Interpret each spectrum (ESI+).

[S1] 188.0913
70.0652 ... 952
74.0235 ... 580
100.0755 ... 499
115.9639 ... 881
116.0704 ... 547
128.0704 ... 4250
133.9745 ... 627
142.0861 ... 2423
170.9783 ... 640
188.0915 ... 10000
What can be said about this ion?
The ion is C8H14NO4+. Class: Carboxylic acids and derivatives. Retention 165 s.
Assigned peaks: 70.0652 = C4H8N+ (C4H6O4 lost); 74.0235 = C2H4NO2+ (C6H10O2 lost); 100.0755 = C5H10NO+ (C3H4O3 lost); 116.0704 = C5H10NO2+ (C3H4O2 lost); 128.0704 = C6H10NO2+ (C2H4O2 lost); 142.0861 = C7H12NO2+ (CH2O2 lost); 188.0915 = C8H14NO4+ precursor

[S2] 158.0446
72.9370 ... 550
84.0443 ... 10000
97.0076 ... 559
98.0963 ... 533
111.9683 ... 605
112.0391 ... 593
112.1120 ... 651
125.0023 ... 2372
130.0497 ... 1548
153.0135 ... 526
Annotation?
The ion is C6H8NO4+. Retention 166 s.
Assigned peaks: 84.0443 = C4H6NO+ (C2H2O3 lost); 112.0391 = C5H6NO2+ (CH2O2 lost); 130.0497 = C5H8NO3+ (CO lost)
Possible structures (probability): 2-amino-5-formyloxy-5-oxopentanoic acid, NC(CCC(=O)OC=O)C(=O)O as [M+H-H2O]+ (0.18); 2-oxo-2-(5-oxopyrrolidin-2-yl)acetic acid, O=C1CCC(C(=O)C(=O)O)N1 as [M+H]+ (0.04); not listed (0.78)

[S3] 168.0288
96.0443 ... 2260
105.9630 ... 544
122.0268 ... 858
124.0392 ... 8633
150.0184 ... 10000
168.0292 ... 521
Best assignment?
Putatively quinolinic acid (C7H5NO4, [M+H]+): O=C(O)c1cccnc1C(=O)O. Belongs to Organoheterocyclic compounds / Pyridines and derivatives. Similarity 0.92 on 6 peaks. Retention 166 s.
Assigned peaks: 96.0443 = C5H6NO+ (C2O3 lost); 124.0392 = C6H6NO2+ (CO2 lost); 150.0184 = C7H4NO3+ (H2O lost); 168.0292 = C7H6NO4+ precursor

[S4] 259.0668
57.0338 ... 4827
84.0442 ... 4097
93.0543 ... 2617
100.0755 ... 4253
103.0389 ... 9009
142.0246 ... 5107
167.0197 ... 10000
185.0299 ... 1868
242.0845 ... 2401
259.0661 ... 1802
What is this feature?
Best formula C8H10N4O6 as [M+H]+; not identified further. Retention 169 s.
Assigned peaks: 57.0338 = C3H5O+; 84.0442 = C4H6NO+ (C4H5N3O5 lost); 100.0755 = C5H10NO+ (C3HN3O5 lost); 103.0389 = C4H7O3+ (C4H4N4O3 lost); 142.0246 = C4H4N3O3+ (C4H7NO3 lost); 167.0197 = C5H3N4O3+ (C3H8O3 lost); 185.0299 = C5H5N4O4+ (C3H6O2 lost); 259.0661 = C8H11N4O6+ precursor

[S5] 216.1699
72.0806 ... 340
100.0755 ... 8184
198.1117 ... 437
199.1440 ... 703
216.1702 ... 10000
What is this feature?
The ion is C10H22N3O2+. Class: Carboxylic acids and derivatives. Retention 169 s.
Assigned peaks: 72.0806 = C4H10N+ (C6H12N2O2 lost); 100.0755 = C5H10NO+ (C5H12N2O lost); 199.1440 = C10H19N2O2+ (NH3 lost); 216.1702 = C10H22N3O2+ precursor

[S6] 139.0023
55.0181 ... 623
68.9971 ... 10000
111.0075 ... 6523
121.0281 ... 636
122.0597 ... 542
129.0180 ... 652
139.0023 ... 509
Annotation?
The ion is C6H3O4+. Retention 170 s.
Assigned peaks: 55.0181 = C3H3O+ (C3O3 lost); 68.9971 = C3HO2+ (C3H2O2 lost); 111.0075 = C5H3O3+ (CO lost); 139.0023 = C6H3O4+ precursor
Possible structures for C6H4O5 [M+H-H2O]+ (probability): 2-hydroxy-6-oxopyran-4-carboxylic acid, O=C(O)c1cc(O)oc(=O)c1 (0.05); 4-hydroxy-6-oxopyran-3-carboxylic acid, O=C(O)c1coc(=O)cc1O (0.05); 4-hydroxy-6-oxopyran-2-carboxylic acid, O=C(O)c1cc(O)cc(=O)o1 (0.04); not listed (0.86)

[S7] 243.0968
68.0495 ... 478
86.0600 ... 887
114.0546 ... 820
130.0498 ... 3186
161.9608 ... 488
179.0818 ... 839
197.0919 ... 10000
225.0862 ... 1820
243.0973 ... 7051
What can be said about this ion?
Likely formula C10H14N2O5 ([M+H]+, ion C10H15N2O5+). Class: Carboxylic acids and derivatives. Retention 172 s.
Assigned peaks: 68.0495 = C4H6N+ (C6H9NO5 lost); 86.0600 = C4H8NO+ (C6H7NO4 lost); 114.0546 = C5H8NO2+ (C5H7NO3 lost); 130.0498 = C5H8NO3+ (C5H7NO2 lost); 179.0818 = C9H11N2O2+ (CH2O2 + H2O lost); 197.0919 = C9H13N2O3+ (CH2O2 lost); 225.0862 = C10H13N2O4+ (H2O lost); 243.0973 = C10H15N2O5+ precursor

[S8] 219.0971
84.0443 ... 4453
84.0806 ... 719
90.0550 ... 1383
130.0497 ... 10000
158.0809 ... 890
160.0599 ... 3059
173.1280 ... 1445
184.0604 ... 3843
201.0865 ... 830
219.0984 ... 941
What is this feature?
Likely formula C8H14N2O5 ([M+H]+, ion C8H15N2O5+). Class: Carboxylic acids and derivatives. Retention 174 s.
Assigned peaks: 84.0443 = C4H6NO+ (C4H9NO4 lost); 84.0806 = C5H10N+ (C3H5NO5 lost); 90.0550 = C3H8NO2+ (C5H7NO3 lost); 130.0497 = C5H8NO3+ (C3H7NO2 lost); 158.0809 = C7H12NO3+ (CH3NO2 lost); 160.0599 = C6H10NO4+ (C2H5NO lost); 184.0604 = C8H10NO4+ (H2O + NH3 lost); 201.0865 = C8H13N2O4+ (H2O lost); 219.0984 = C8H15N2O5+ precursor
Possible structures for C8H14N2O5 [M+H]+ (probability): N-lactoylglutamine, CC(O)C(=O)NC(CCC(N)=O)C(=O)O (0.49); not listed (0.51)

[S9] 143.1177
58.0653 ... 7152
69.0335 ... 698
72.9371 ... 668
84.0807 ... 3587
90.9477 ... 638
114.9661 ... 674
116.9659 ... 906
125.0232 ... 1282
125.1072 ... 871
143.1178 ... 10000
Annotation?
The ion is C7H15N2O+. Retention 174 s.
Assigned peaks: 58.0653 = C3H8N+ (C4H7NO lost); 69.0335 = C4H5O+ (C3H10N2 lost); 84.0807 = C5H10N+ (C2H5NO lost); 125.1072 = C7H13N2+ (H2O lost); 143.1178 = C7H15N2O+ precursor

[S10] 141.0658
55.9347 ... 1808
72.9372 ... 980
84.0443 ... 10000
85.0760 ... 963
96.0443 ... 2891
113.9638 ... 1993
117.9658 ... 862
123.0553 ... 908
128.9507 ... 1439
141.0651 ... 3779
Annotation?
The ion is C6H9N2O2+. Retention 175 s.
Assigned peaks: 84.0443 = C4H6NO+ (C2H3NO lost); 85.0760 = C4H9N2+ (C2O2 lost); 96.0443 = C5H6NO+ (CH3NO lost); 123.0553 = C6H7N2O+ (H2O lost); 141.0651 = C6H9N2O2+ precursor

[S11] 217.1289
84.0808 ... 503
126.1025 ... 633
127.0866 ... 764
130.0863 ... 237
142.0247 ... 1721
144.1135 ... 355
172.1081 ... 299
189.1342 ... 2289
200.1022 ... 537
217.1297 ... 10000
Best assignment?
Likely formula C8H16N4O3 ([M+H]+, ion C8H17N4O3+). Class: Carboxylic acids and derivatives. Retention 179 s.
Assigned peaks: 84.0808 = C5H10N+ (C3H7N3O3 lost); 126.1025 = C6H12N3+ (C2H5NO3 lost); 127.0866 = C6H11N2O+ (C2H6N2O2 lost); 130.0863 = C6H12NO2+ (C2H5N3O lost); 144.1135 = C6H14N3O+ (C2H3NO2 lost); 172.1081 = C7H14N3O2+ (CH3NO lost); 189.1342 = C7H17N4O2+ (CO lost); 200.1022 = C8H14N3O3+ (NH3 lost); 217.1297 = C8H17N4O3+ precursor
Possible structures for C8H16N4O3 [M+H]+ (probability): 6-(diaminomethylideneamino)-2-formamidohexanoic acid, N=C(N)NCCCCC(NC=O)C(=O)O (in silico) (0.21); not listed (0.79)

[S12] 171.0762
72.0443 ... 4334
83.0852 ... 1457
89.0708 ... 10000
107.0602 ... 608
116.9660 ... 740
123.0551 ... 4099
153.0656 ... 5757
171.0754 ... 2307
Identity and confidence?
The ion is C7H11N2O3+. Retention 183 s.
Assigned peaks: 72.0443 = C3H6NO+ (C4H5NO2 lost); 83.0852 = C6H11+ (CN2O3 lost); 89.0708 = C3H9N2O+ (C4H2O2 lost); 107.0602 = C6H7N2+ (CH2O2 + H2O lost); 123.0551 = C6H7N2O+ (CH4O2 lost); 153.0656 = C7H9N2O2+ (H2O lost); 171.0754 = C7H11N2O3+ precursor
Possible structures for C7H10N2O3 [M+H]+ (probability): 1-pyrazin-2-ylpropane-1,2,3-triol, OCC(O)C(O)c1cnccn1 (0.34); Xylose-derived imidazole, OC1Cn2ccnc2C(O)C1O (0.23); not listed (0.43)

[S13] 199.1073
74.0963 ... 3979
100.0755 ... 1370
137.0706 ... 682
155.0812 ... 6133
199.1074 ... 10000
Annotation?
The ion is C9H15N2O3+. Retention 183 s.
Assigned peaks: 74.0963 = C4H12N+ (C5H3NO3 lost); 100.0755 = C5H10NO+ (C4H5NO2 lost); 137.0706 = C7H9N2O+ (C2H6O2 lost); 155.0812 = C7H11N2O2+ (C2H4O lost); 199.1074 = C9H15N2O3+ precursor

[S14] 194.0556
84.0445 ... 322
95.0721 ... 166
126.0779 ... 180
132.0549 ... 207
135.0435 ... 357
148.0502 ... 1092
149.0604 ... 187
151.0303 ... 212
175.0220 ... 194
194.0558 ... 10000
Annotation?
Likely formula C8H7N3O3 ([M+H]+, ion C8H8N3O3+). Retention 193 s.
Assigned peaks: 84.0445 = C4H6NO+ (C4H2N2O2 lost); 132.0549 = C7H6N3+ (CH2O3 lost); 148.0502 = C7H6N3O+ (CH2O2 lost); 194.0558 = C8H8N3O3+ precursor
Possible structures for C8H7N3O3 [M+H]+ (probability): 7-amino-5-hydroxy-1,4-dihydroquinoxaline-2,3-dione, Nc1cc(O)c2[nH]c(=O)c(=O)[nH]c2c1 (0.46); 5-hydroxy-7-methyl-1H-pyrido[2,3-b]pyrazine-2,3-dione, Cc1cc2[nH]c(=O)c(=O)nc-2n(O)c1 (0.05); not listed (0.49)

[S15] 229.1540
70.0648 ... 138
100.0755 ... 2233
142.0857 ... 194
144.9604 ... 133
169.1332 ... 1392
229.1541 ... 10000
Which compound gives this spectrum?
The ion is C11H21N2O3+. Retention 194 s.
Assigned peaks: 70.0648 = C4H8N+ (C7H13NO3 lost); 100.0755 = C5H10NO+ (C6H11NO2 lost); 142.0857 = C7H12NO2+ (C4H9NO lost); 169.1332 = C9H17N2O+ (C2H4O2 lost); 229.1541 = C11H21N2O3+ precursor
Possible structures (probability): Tmap, CC(C(=O)N1CCCC1C(=O)[O-])[N+](C)(C)C as [M]+ (0.09); C[N+](C)(C)CC(=O)N1CCCC1CC(=O)O as [M]+ (in silico) (0.06); not listed (0.85)

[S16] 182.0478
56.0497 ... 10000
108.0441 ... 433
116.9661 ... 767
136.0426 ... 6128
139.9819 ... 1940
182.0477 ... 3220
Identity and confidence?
The ion is C5H12NO4S+. Possibly formed in the source. Retention 196 s.
Assigned peaks: 56.0497 = C3H6N+ (C2H6O4S lost); 136.0426 = C4H10NO2S+ (CH2O2 lost); 182.0477 = C5H12NO4S+ precursor

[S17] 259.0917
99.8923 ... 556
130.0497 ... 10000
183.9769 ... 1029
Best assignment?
The ion is C10H15N2O6+. Class: Carboxylic acids and derivatives. Retention 201 s.
Assigned peaks: 130.0497 = C5H8NO3+ (C5H7NO3 lost)

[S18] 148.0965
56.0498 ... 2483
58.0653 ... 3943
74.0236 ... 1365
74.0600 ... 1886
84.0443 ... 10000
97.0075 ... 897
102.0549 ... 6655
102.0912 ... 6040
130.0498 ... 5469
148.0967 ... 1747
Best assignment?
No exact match. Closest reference: Glutamic acid gamma methyl ester, COC(=O)CCC(N)C(=O)O ([M+H]+ 162.0761), shifted by -13.9793 (+H2 -O). Formula C6H13NO3, [M+H]+. The link is tentative. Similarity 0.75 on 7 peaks. Retention 203 s.
Assigned peaks: 56.0498 = C3H6N+ (C3H8O3 lost); 84.0443 = C4H6NO+ (C2H8O2 lost); 102.0549 = C4H8NO2+ (C2H6O lost); 102.0912 = C5H12NO+ (CH2O2 lost); 148.0967 = C6H14NO3+ precursor

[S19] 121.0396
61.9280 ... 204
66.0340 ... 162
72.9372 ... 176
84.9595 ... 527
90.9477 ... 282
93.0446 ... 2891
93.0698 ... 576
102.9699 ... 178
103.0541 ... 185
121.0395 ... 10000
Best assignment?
The ion is C6H5N2O+. Retention 216 s.
Assigned peaks: 66.0340 = C4H4N+ (C2HNO lost); 93.0446 = C5H5N2+ (CO lost); 121.0395 = C6H5N2O+ precursor
Possible structures for C6H6N2O2 [M+H-H2O]+ (probability): Urocanic acid, O=C(O)C=Cc1cnc[nH]1 (0.30); not listed (0.70)

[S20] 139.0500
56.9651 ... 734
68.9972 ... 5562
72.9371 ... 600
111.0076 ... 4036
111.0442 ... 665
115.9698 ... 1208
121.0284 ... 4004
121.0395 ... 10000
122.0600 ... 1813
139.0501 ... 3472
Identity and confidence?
Likely formula C6H6N2O2 ([M+H]+, ion C6H7N2O2+). Retention 217 s.
Assigned peaks: 68.9972 = C3HO2+ (C3H6N2 lost); 121.0395 = C6H5N2O+ (H2O lost); 139.0501 = C6H7N2O2+ precursor
Possible structures for C6H6N2O2 [M+H]+ (probability): 2-aminonicotinic acid, Nc1ncccc1C(=O)O (0.27); Urocanic acid, O=C(O)C=Cc1cnc[nH]1 (0.11); 2-methanimidoyl-1H-pyrrole-3-carboxylic acid, N=Cc1[nH]ccc1C(=O)O (0.04); 1H-diazepine-5-carboxylic acid, O=C(O)C1=CC=NNC=C1 (0.03); not listed (0.55)

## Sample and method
Species: Homo sapiens
This injection: material: cord serum; method: LC-MS/MS positive, data-dependent MS2 setting IE2
Data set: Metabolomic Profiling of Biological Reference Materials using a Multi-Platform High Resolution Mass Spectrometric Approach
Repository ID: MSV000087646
